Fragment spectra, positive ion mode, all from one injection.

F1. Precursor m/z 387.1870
> (70.066 : 8) C4H8N+
> (116.071 : 12) C5H10NO2+
> (194.093 : 4) C9H12N3O2+ (C7H15NO5 lost)
> (254.114 : 16) C11H16N3O4+ (C5H11NO3 lost)
> (272.125 : 72) C11H18N3O5+ (C5H9NO2 lost)
> (324.156 : 8) C15H22N3O5+ (CH5NO2 lost)
> (342.166 : 6)
> (369.178 : 9) C16H25N4O6+ (H2O lost)
> (387.189 : 100) C16H27N4O7+ precursor
-> C16H27N4O7+; most likely C16H26N4O7 as [M+H]+. No structure assigned. Likely class: Carboxylic acids and derivatives. Estimated probability 0.88. RT = 173 s

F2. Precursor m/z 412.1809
> (73.029 : 10) C3H5O2+
> (118.087 : 10) C5H12NO2+
> (130.087 : 8) C6H12NO2+
> (196.097 : 7) C10H14NO3+
> (216.124 : 14) C10H18NO4+ (C6H12O7 lost)
> (227.061 : 11)
> (234.134 : 7) C10H20NO5+ (C6H10O6 lost)
> (244.119 : 32) C11H18NO5+ (C5H12O6 lost)
> (262.129 : 100) C11H20NO6+ (C5H10O5 lost)
> (273.067 : 40)
> (301.064 : 8)
> (319.073 : 13)
> (348.166 : 4) C15H26NO8+ (CH2O2 + H2O lost)
> (394.173 : 9) C16H28NO10+ (H2O lost)
-> C16H30NO11+; most likely C16H29NO11 as [M+H]+. No structure assigned. Likely class: Carboxylic acids and derivatives. Estimated probability 0.93. RT = 174 s

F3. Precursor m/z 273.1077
> (84.045 : 7) C4H6NO+ (C7H11NO5 lost)
> (97.029 : 69) C5H5O2+ (C6H12N2O4 lost)
> (109.029 : 8) C6H5O2+ (C5H12N2O4 lost)
> (114.055 : 6) C5H8NO2+ (C6H9NO4 lost)
> (127.039 : 7) C6H7O3+ (C5H10N2O3 lost)
> (130.050 : 100) C5H8NO3+ (C6H9NO3 lost)
> (142.050 : 24) C6H8NO3+ (C5H9NO3 lost)
> (154.050 : 5) C7H8NO3+ (C4H9NO3 lost)
> (164.071 : 6) C9H10NO2+ (C2H7NO4 lost)
> (192.066 : 19) C10H10NO3+ (CH7NO3 lost)
> (210.076 : 5) C10H12NO4+ (CH5NO2 lost)
> (226.071 : 17) C10H12NO5+ (CH5NO lost)
> (238.071 : 59) C11H12NO5+ (H2O + NH3 lost)
> (256.082 : 16) C11H14NO6+ (NH3 lost)
-> The ion is C11H17N2O6+. Estimated probability 1.00. RT = 174 s

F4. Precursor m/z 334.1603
> (70.066 : 35) C4H8N+
> (72.082 : 100) C4H10N+
> (81.034 : 16) C5H5O+
> (84.045 : 13) C4H6NO+
> (84.081 : 5) C5H10N+
> (85.029 : 6) C4H5O2+
> (97.029 : 15) C5H5O2+
> (100.076 : 5) C5H10NO+
> (102.056 : 19) C4H8NO2+
> (106.050 : 7) C3H8NO3+
> (127.039 : 7) C6H7O3+
> (130.050 : 36) C5H8NO3+
> (141.103 : 19) C7H13N2O+ (C6H11NO6 lost)
> (142.050 : 5) C6H8NO3+ (C7H16N2O4 lost)
> (144.102 : 11) C7H14NO2+ (C6H10N2O5 lost)
> (146.082 : 19) C6H12NO3+ (C7H12N2O4 lost)
> (154.051 : 5) C7H8NO3+ (C6H16N2O4 lost)
> (166.054 : 30) C11H6N2+•
> (169.097 : 22) C8H13N2O2+ (C5H11NO5 lost)
> (172.061 : 9) C7H10NO4+ (C6H14N2O3 lost)
> (173.093 : 10) C7H13N2O3+ (C6H11NO4 lost)
> (181.134 : 12) C10H17N2O+ (C3H7NO6 lost)
> (183.113 : 6) C9H15N2O2+ (C4H9NO5 lost)
> (190.071 : 6)
> (192.066 : 7) C10H10NO3+ (C3H14N2O4 lost)
> (199.072 : 9) C8H11N2O4+ (C5H13NO3 lost)
> (201.124 : 90) C9H17N2O3+ (C4H7NO4 lost)
> (217.083 : 40) C8H13N2O5+ (C5H11NO2 lost)
> (217.119 : 6) C9H17N2O4+ (C4H7NO3 lost)
> (229.119 : 21) C10H17N2O4+ (C3H7NO3 lost)
> (237.091 : 23)
> (240.087 : 5) C11H14NO5+ (C2H10N2O2 lost)
> (270.145 : 6)
> (288.109 : 13) C12H18NO7+ (CH6N2 lost)
> (298.129 : 6)
> (316.141 : 20)
-> C13H24N3O7+; most likely C13H23N3O7 as [M+H]+. No structure assigned. Estimated probability 0.99. RT = 174 s

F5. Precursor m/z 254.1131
> (110.072 : 5) C5H8N3+ (C6H8O4 lost)
> (130.050 : 5) C5H8NO3+ (C6H8N2O lost)
> (136.040 : 9) C7H6NO2+ (C4H10N2O2 lost)
> (156.077 : 5) C6H10N3O2+ (C5H6O2 lost)
> (174.103 : 5) C10H12N3+ (CH4O4 lost)
> (179.045 : 11) C8H7N2O3+ (C3H9NO lost)
> (186.008 : 4)
> (192.066 : 8) C10H10NO3+ (CH6N2O lost)
> (192.115 : 4)
> (197.056 : 100) C8H9N2O4+ (C3H7N lost)
> (198.060 : 5)
> (236.093 : 12)
> (237.088 : 6) C11H13N2O4+ (NH3 lost)
-> Tentative composition C11H16N3O4+. Estimated probability 0.81. RT = 174 s

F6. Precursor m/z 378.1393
> (69.034 : 4) C4H5O+
> (70.066 : 4) C4H8N+
> (84.045 : 6) C4H6NO+
> (85.029 : 8) C4H5O2+
> (88.040 : 78) C3H6NO2+
> (95.050 : 17) C6H7O+
> (97.029 : 9) C5H5O2+
> (102.056 : 5) C4H8NO2+
> (110.072 : 6)
> (111.045 : 40) C6H7O2+
> (126.056 : 5) C6H8NO2+
> (127.039 : 5) C6H7O3+
> (128.071 : 4) C6H10NO2+
> (130.050 : 7) C5H8NO3+
> (136.076 : 100) C8H10NO+
> (154.087 : 37) C8H12NO2+
> (160.077 : 5) C10H10NO+
> (162.056 : 5) C9H8NO2+
> (167.998 : 5)
> (180.066 : 15) C9H10NO3+ (C6H14O7 lost)
> (186.007 : 9)
> (186.077 : 6) C8H12NO4+ (C7H12O6 lost)
> (198.076 : 17) C9H12NO4+ (C6H12O6 lost)
> (202.087 : 5) C12H12NO2+ (C3H12O8 lost)
> (216.087 : 15) C9H14NO5+ (C6H10O5 lost)
> (216.124 : 7) C10H18NO4+ (C5H6O6 lost)
> (232.082 : 9) C9H14NO6+ (C6H10O4 lost)
> (234.098 : 17) C9H16NO6+ (C6H8O4 lost)
> (280.118 : 17) C14H18NO5+ (CH6O5 lost)
> (290.135 : 4)
> (298.130 : 40) C14H20NO6+ (CH4O4 lost)
> (314.126 : 4)
> (332.136 : 5) C14H22NO8+ (CH2O2 lost)
> (342.114 : 10)
> (360.122 : 10)
> (360.167 : 10)
-> The ion is C15H24NO10+. Estimated probability 0.97. RT = 176 s

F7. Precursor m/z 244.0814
> (70.066 : 5) C4H8N+ (C6H6O6 lost)
> (84.045 : 24) C4H6NO+ (C6H8O5 lost)
> (97.029 : 60) C5H5O2+ (C5H9NO4 lost)
> (114.056 : 5) C5H8NO2+ (C5H6O4 lost)
> (130.050 : 100) C5H8NO3+ (C5H6O3 lost)
> (134.045 : 8) C4H8NO4+ (C6H6O2 lost)
> (142.050 : 13) C6H8NO3+ (C4H6O3 lost)
> (152.071 : 5) C8H10NO2+ (C2H4O4 lost)
> (162.055 : 8) C9H8NO2+ (CH6O4 lost)
> (179.082 : 10)
> (180.066 : 40) C9H10NO3+ (CH2O2 + H2O lost)
> (191.082 : 5)
> (197.093 : 14)
> (198.034 : 7)
> (198.077 : 6) C9H12NO4+ (CH2O2 lost)
> (198.112 : 6)
> (208.061 : 10) C10H10NO4+ (2 H2O lost)
> (209.093 : 8)
> (226.072 : 57) C10H12NO5+ (H2O lost)
> (227.103 : 13)
> (244.082 : 10) C10H14NO6+ precursor
-> The ion is C10H14NO6+. Likely class: Carboxylic acids and derivatives. Estimated probability 1.00. RT = 176 s

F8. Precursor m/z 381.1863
> (72.082 : 27) C4H10N+
> (84.045 : 13) C4H6NO+
> (85.029 : 5) C4H5O2+
> (130.050 : 100) C5H8NO3+
> (150.092 : 10) C9H12NO+
> (198.077 : 7) C9H12NO4+ (C6H17NO5 lost)
> (198.112 : 4)
> (216.123 : 12) C10H18NO4+ (C5H11NO5 lost)
> (219.135 : 7) C9H19N2O4+ (C6H10O5 lost)
> (224.004 : 5) C5H6NO9+ (C10H23N lost)
> (231.135 : 10) C10H19N2O4+ (C5H10O5 lost)
> (232.118 : 4) C10H18NO5+ (C5H11NO4 lost)
> (234.134 : 8) C10H20NO5+ (C5H9NO4 lost)
> (297.145 : 73) C14H21N2O5+ (CH8O4 lost)
> (327.156 : 11) C15H23N2O6+ (3 H2O lost)
> (345.167 : 16) C15H25N2O7+ (2 H2O lost)
> (363.180 : 4)
-> C15H29N2O9+; most likely C15H28N2O9 as [M+H]+. No structure assigned. Likely class: Carboxylic acids and derivatives. Estimated probability 0.98. RT = 178 s

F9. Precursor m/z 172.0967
> (84.081 : 16) C5H10N+ (C3H4O3 lost)
> (86.061 : 6) C4H8NO+ (C4H6O2 lost)
> (126.056 : 8) C6H8NO2+ (C2H6O lost)
> (126.092 : 86) C7H12NO+ (CH2O2 lost)
> (144.102 : 5) C7H14NO2+ (CO lost)
> (172.097 : 100) C8H14NO3+ precursor
-> The ion is C8H14NO3+. Likely class: Carboxylic acids and derivatives. Estimated probability 1.00. RT = 178 s

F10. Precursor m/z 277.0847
> (56.050 : 4) C3H6N+
> (84.045 : 18) C4H6NO+ (C6H11NO4S lost)
> (102.056 : 4) C4H8NO2+ (C6H9NO3S lost)
> (130.050 : 20) C5H8NO3+ (C5H9NO2S lost)
> (130.087 : 42) C6H12NO2+ (C4H5NO3S lost)
> (166.054 : 16) C5H12NO3S+ (C5H5NO2 lost)
> (167.082 : 13) C8H11N2O2+ (C2H6O3S lost)
> (195.077 : 20) C9H11N2O3+ (CH6O2S lost)
> (213.087 : 100) C9H13N2O4+ (CH4OS lost)
> (277.087 : 4) C10H17N2O5S+ precursor
-> The ion is C10H17N2O5S+. Likely class: Carboxylic acids and derivatives. Estimated probability 1.00. RT = 178 s

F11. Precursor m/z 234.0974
> (69.034 : 2) C4H5O+ (C5H11NO5 lost)
> (70.066 : 9) C4H8N+ (C5H8O6 lost)
> (72.082 : 3) C4H10N+ (C5H6O6 lost)
> (84.045 : 13) C4H6NO+ (C5H10O5 lost)
> (86.061 : 3) C4H8NO+ (C5H8O5 lost)
> (88.040 : 3) C3H6NO2+ (C6H10O4 lost)
> (90.056 : 5) C3H8NO2+ (C6H8O4 lost)
> (97.029 : 4) C5H5O2+ (C4H11NO4 lost)
> (98.061 : 5) C5H8NO+ (C4H8O5 lost)
> (102.056 : 7) C4H8NO2+ (C5H8O4 lost)
> (103.040 : 4) C4H7O3+ (C5H9NO3 lost)
> (114.055 : 3) C5H8NO2+ (C4H8O4 lost)
> (116.071 : 4) C5H10NO2+ (C4H6O4 lost)
> (126.055 : 17) C6H8NO2+ (C3H8O4 lost)
> (127.039 : 2) C6H7O3+ (C3H9NO3 lost)
> (128.071 : 8) C6H10NO2+ (C3H6O4 lost)
> (130.050 : 25) C5H8NO3+ (C4H8O3 lost)
> (136.062 : 3)
> (138.092 : 3) C8H12NO+ (CH4O5 lost)
> (140.003 : 4)
> (144.066 : 3) C6H10NO3+ (C3H6O3 lost)
> (156.066 : 5) C7H10NO3+ (C2H6O3 lost)
> (158.013 : 3)
> (162.113 : 3) C7H16NO3+ (C2O3 lost)
> (167.998 : 4)
> (168.066 : 9) C8H10NO3+ (CH6O3 lost)
> (170.082 : 5) C8H12NO3+ (CH2O2 + H2O lost)
> (174.077 : 2) C7H12NO4+ (C2H4O2 lost)
> (186.008 : 7)
> (188.092 : 17) C8H14NO4+ (CH2O2 lost)
> (198.077 : 7) C9H12NO4+ (2 H2O lost)
> (198.113 : 9)
> (204.019 : 3)
> (216.087 : 17) C9H14NO5+ (H2O lost)
> (216.123 : 17)
> (234.099 : 100) C9H16NO6+ precursor
-> The ion is C9H16NO6+. Estimated probability 0.98. RT = 178 s.
Ranked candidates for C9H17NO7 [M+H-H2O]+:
- 10% CC(NC(C=O)C(O)C(O)C(O)CO)C(=O)O
- 90% none of these

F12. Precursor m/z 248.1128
> (56.050 : 15) C3H6N+ (C7H12O6 lost)
> (57.034 : 14) C3H5O+ (C7H13NO5 lost)
> (61.011 : 22)
> (69.034 : 18) C4H5O+ (C6H13NO5 lost)
> (70.066 : 20) C4H8N+ (C6H10O6 lost)
> (81.034 : 14) C5H5O+ (C5H13NO5 lost)
> (84.045 : 27) C4H6NO+ (C6H12O5 lost)
> (86.061 : 79) C4H8NO+ (C6H10O5 lost)
> (97.029 : 33) C5H5O2+ (C5H13NO4 lost)
> (98.061 : 33) C5H8NO+ (C5H10O5 lost)
> (104.053 : 13)
> (104.108 : 44) C5H14NO+ (C5H4O5 lost)
> (116.107 : 29) C6H14NO+ (C4H4O5 lost)
> (122.060 : 16) C7H8NO+ (C3H10O5 lost)
> (128.071 : 57) C6H10NO2+ (C4H8O4 lost)
> (130.050 : 15) C5H8NO3+ (C5H10O3 lost)
> (144.066 : 42) C6H10NO3+ (C4H8O3 lost)
> (152.071 : 34) C8H10NO2+ (C2H8O4 lost)
> (156.066 : 15) C7H10NO3+ (C3H8O3 lost)
> (160.019 : 14)
> (164.071 : 53) C9H10NO2+ (CH8O4 lost)
> (174.076 : 18) C7H12NO4+ (C3H6O2 lost)
> (182.082 : 19) C9H12NO3+ (CH6O3 lost)
> (184.061 : 19) C8H10NO4+ (C2H8O2 lost)
> (184.097 : 17) C9H14NO3+ (CH2O2 + H2O lost)
> (194.082 : 25) C10H12NO3+ (3 H2O lost)
> (200.092 : 98) C9H14NO4+ (CH4O2 lost)
> (201.980 : 40)
> (202.072 : 54) C8H12NO5+ (C2H6O lost)
> (202.108 : 35) C9H16NO4+ (CH2O2 lost)
> (203.061 : 25)
> (212.092 : 34) C10H14NO4+ (2 H2O lost)
> (229.975 : 14)
> (230.103 : 70) C10H16NO5+ (H2O lost)
> (230.140 : 35)
> (248.113 : 100) C10H18NO6+ precursor
-> The ion is C10H18NO6+. Estimated probability 0.99. RT = 179 s

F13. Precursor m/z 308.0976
> (69.034 : 4) C4H5O+
> (70.066 : 33) C4H8N+
> (73.029 : 6) C3H5O2+
> (81.034 : 6) C5H5O+
> (84.045 : 100) C4H6NO+
> (84.082 : 4) C5H10N+
> (85.029 : 7) C4H5O2+
> (95.061 : 5)
> (97.029 : 20) C5H5O2+
> (99.045 : 5) C5H7O2+
> (112.088 : 12)
> (115.039 : 10) C5H7O3+ (C6H11NO6 lost)
> (116.071 : 5) C5H10NO2+ (C6H8O7 lost)
> (130.050 : 36) C5H8NO3+ (C6H10O6 lost)
> (144.066 : 5) C6H10NO3+ (C5H8O6 lost)
> (155.011 : 5)
> (182.081 : 5) C9H12NO3+ (C2H6O6 lost)
> (194.082 : 5) C10H12NO3+ (CH6O6 lost)
> (216.088 : 8) C9H14NO5+ (C2H4O4 lost)
> (224.148 : 7)
> (234.978 : 5)
> (239.012 : 12)
> (244.082 : 28) C10H14NO6+ (CH2O2 + H2O lost)
> (272.077 : 5) C11H14NO7+ (2 H2O lost)
> (272.113 : 12)
> (290.088 : 29) C11H16NO8+ (H2O lost)
> (290.124 : 31)
-> Tentative composition C11H18NO9+. Estimated probability 0.83. RT = 179 s

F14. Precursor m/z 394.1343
> (57.034 : 7) C3H5O+
> (72.082 : 11)
> (73.029 : 20) C3H5O2+
> (85.029 : 5) C4H5O2+
> (97.029 : 9) C5H5O2+
> (115.039 : 6) C5H7O3+
> (118.087 : 15)
> (127.039 : 4) C6H7O3+
> (130.050 : 12)
> (130.087 : 11)
> (196.097 : 11) C10H14NO3+ (C5H10O8 lost)
> (198.113 : 6) C10H16NO3+ (C5H8O8 lost)
> (211.073 : 4)
> (214.108 : 8) C10H16NO4+ (C5H8O7 lost)
> (216.124 : 31) C10H18NO4+ (C5H6O7 lost)
> (232.118 : 6) C10H18NO5+ (C5H6O6 lost)
> (234.134 : 11) C10H20NO5+ (C5H4O6 lost)
> (244.119 : 54) C11H18NO5+ (C4H6O6 lost)
> (262.129 : 100) C11H20NO6+ (C4H4O5 lost)
> (310.141 : 6)
> (348.167 : 5)
> (358.152 : 7)
> (376.162 : 24)
-> The ion is best explained as C15H24NO11+. RT = 179 s

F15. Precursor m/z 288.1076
> (69.034 : 4) C4H5O+
> (70.066 : 17) C4H8N+
> (81.034 : 4) C5H5O+
> (84.045 : 4) C4H6NO+
> (85.029 : 4) C4H5O2+
> (97.029 : 8) C5H5O2+ (C7H13NO5 lost)
> (99.045 : 3) C5H7O2+ (C7H11NO5 lost)
> (108.045 : 3) C6H6NO+ (C6H12O6 lost)
> (112.051 : 2)
> (117.055 : 3) C5H9O3+ (C7H9NO4 lost)
> (124.040 : 6) C6H6NO2+ (C6H12O5 lost)
> (126.056 : 22) C6H8NO2+ (C6H10O5 lost)
> (127.040 : 3) C6H7O3+ (C6H11NO4 lost)
> (130.050 : 7) C5H8NO3+ (C7H10O4 lost)
> (132.066 : 3) C5H10NO3+ (C7H8O4 lost)
> (138.056 : 3) C7H8NO2+ (C5H10O5 lost)
> (141.103 : 8)
> (144.066 : 5) C6H10NO3+ (C6H8O4 lost)
> (156.066 : 5) C7H10NO3+ (C5H8O4 lost)
> (168.066 : 3) C8H10NO3+ (C4H8O4 lost)
> (169.098 : 6)
> (182.094 : 5) C10H14O3+•
> (186.034 : 3)
> (198.072 : 5)
> (204.046 : 4)
> (210.076 : 3)
> (228.097 : 4)
> (232.040 : 2)
> (240.085 : 3)
> (242.047 : 4)
> (242.116 : 11)
> (245.177 : 3)
> (252.088 : 3) C12H14NO5+ (2 H2O lost)
> (270.101 : 11)
> (270.135 : 9)
> (288.109 : 100) C12H18NO7+ precursor
-> The ion is C12H18NO7+. Estimated probability 0.99. RT = 179 s

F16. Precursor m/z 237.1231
> (81.034 : 9) C5H5O+ (C7H12N2O2 lost)
> (84.045 : 8) C4H6NO+ (C8H11NO2 lost)
> (97.029 : 12) C5H5O2+ (C7H12N2O lost)
> (109.029 : 58) C6H5O2+ (C6H12N2O lost)
> (114.055 : 4) C5H8NO2+ (C7H9NO lost)
> (130.050 : 8) C5H8NO3+ (C7H9N lost)
> (142.050 : 7) C6H8NO3+ (C6H9N lost)
> (154.050 : 33) C7H8NO3+ (C5H9N lost)
> (164.071 : 31) C9H10NO2+ (C3H7NO lost)
> (174.076 : 13)
> (192.066 : 100) C10H10NO3+ (C2H7N lost)
> (210.076 : 10)
> (237.124 : 9) C12H17N2O3+ precursor
-> The ion is C12H17N2O3+. Estimated probability 1.00. RT = 180 s

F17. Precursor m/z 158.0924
> (70.066 : 13) C4H8N+ (C2H4N2O2 lost)
> (106.993 : 5)
> (112.087 : 16) C5H10N3+ (CH2O2 lost)
> (115.087 : 1) C5H11N2O+ (HNCO lost)
> (116.071 : 1) C5H10NO2+ (CH2N2 lost)
> (125.003 : 2)
> (140.002 : 1)
> (140.035 : 1)
> (141.066 : 2) C6H9N2O2+ (NH3 lost)
> (158.093 : 100) C6H12N3O2+ precursor
-> The ion is C6H12N3O2+. Likely class: Carboxylic acids and derivatives. Estimated probability 1.00. RT = 180 s

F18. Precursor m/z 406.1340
> (70.066 : 13) C4H8N+
> (73.029 : 12) C3H5O2+
> (84.045 : 12) C4H6NO+
> (85.029 : 10) C4H5O2+
> (97.029 : 31) C5H5O2+
> (102.056 : 9) C4H8NO2+
> (127.039 : 8) C6H7O3+
> (130.050 : 100) C5H8NO3+
> (142.050 : 11) C6H8NO3+
> (148.061 : 19) C5H10NO4+
> (180.066 : 9) C9H10NO3+
> (184.061 : 8) C8H10NO4+
> (196.098 : 7) C10H14NO3+
> (201.980 : 8)
> (205.029 : 12)
> (205.098 : 7)
> (208.062 : 11) C10H10NO4+ (C6H14O7 lost)
> (223.039 : 13)
> (226.072 : 60) C10H12NO5+ (C6H12O6 lost)
> (227.997 : 8)
> (238.072 : 33) C11H12NO5+ (C5H12O6 lost)
> (244.082 : 11) C10H14NO6+ (C6H10O5 lost)
> (246.006 : 11)
> (255.135 : 10)
> (256.083 : 21) C11H14NO6+ (C5H10O5 lost)
> (256.129 : 9)
> (274.092 : 12)
> (274.140 : 7)
> (275.125 : 17)
> (277.056 : 8) C10H13O9+ (C6H11NO2 lost)
> (322.141 : 29)
> (342.166 : 27)
> (370.159 : 19)
> (371.146 : 18)
> (388.171 : 37)
> (406.128 : 11)
-> The ion is C16H24NO11+. Estimated probability 0.95. RT = 180 s

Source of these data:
Source given for the study: cereal vinegar sediment (food)
MS platform: Q Exactive HF-X
Extract: 80% methanol
Material: cereal vinegar sediment
Method: positive mode, HSS T3, Q Exactive HF-X
Dataset: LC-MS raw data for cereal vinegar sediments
